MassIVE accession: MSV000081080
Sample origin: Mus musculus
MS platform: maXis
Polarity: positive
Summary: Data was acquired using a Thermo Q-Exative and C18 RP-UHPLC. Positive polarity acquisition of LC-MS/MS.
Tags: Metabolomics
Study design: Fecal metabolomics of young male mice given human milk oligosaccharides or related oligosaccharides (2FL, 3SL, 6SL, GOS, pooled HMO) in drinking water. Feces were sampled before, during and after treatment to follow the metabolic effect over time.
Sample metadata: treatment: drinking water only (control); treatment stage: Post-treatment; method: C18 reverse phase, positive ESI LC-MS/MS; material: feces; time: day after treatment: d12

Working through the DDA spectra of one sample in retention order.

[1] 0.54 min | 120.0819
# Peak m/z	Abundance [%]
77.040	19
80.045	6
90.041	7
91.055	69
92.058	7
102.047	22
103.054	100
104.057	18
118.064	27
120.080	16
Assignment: Ion formula C8H10N+; adduct and structure open. Estimated probability 0.92.
Peak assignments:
- 120.080 = C8H10N+ precursor
- 103.054 = C8H7+ (NH3 lost)
- 91.055 = C7H7+ (CH3N lost)
- 77.040 = C6H5+ (C2H5N lost)

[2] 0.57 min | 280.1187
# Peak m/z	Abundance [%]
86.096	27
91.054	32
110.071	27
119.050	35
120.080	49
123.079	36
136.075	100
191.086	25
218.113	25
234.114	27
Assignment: Ion C14H18NO5+, likely [M+H]+ of C14H17NO5; structure open. Estimated probability 0.91.
Structure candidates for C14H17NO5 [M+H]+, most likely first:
- 10% CC(=O)CCC(=O)NC(Cc1ccc(O)cc1)C(=O)O (in silico)
- 6% CC(C)C(=O)C(=O)NC(Cc1ccc(O)cc1)C(=O)O (in silico)
- 84% other
Peak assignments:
- 234.114 = C13H16NO3+ (CH2O2 lost)
- 136.075 = C8H10NO+ (C6H8O4 lost)
- 120.080 = C8H10N+ (C6H8O5 lost)
- 119.050 = C8H7O+ (C6H11NO4 lost)
- 91.054 = C7H7+ (C7H11NO5 lost)
- 86.096 = C5H12N+ (C9H6O5 lost)

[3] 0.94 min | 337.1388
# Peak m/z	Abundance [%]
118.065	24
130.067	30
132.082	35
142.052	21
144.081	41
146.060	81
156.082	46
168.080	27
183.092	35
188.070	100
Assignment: Ion C16H21N2O6+, likely [M+H]+ of C16H20N2O6; structure open. Estimated probability 0.93.
Structure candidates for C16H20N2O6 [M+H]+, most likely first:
- 11% NC(Cc1cn(C2OCC(O)C(O)C2O)c2ccccc12)C(=O)O
- 9% NC(Cc1cn(C2OC(CO)C(O)C2O)c2ccccc12)C(=O)O (in silico)
- 8% O=C(O)C1Cc2c([nH]c3ccccc23)C(C(O)C(O)C(O)CO)N1
- 7% NC(Cc1c(C2OCC(O)C(O)C2O)[nH]c2ccccc12)C(=O)O
- 65% other
Peak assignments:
- 188.070 = C11H10NO2+ (C5H11NO4 lost)
- 183.092 = C12H11N2+ (C4H10O6 lost)
- 168.080 = C12H10N+ (C4H11NO6 lost)
- 146.060 = C9H8NO+ (C7H13NO5 lost)
- 144.081 = C10H10N+ (C6H11NO6 lost)
- 132.082 = C9H10N+
- 118.065 = C8H8N+
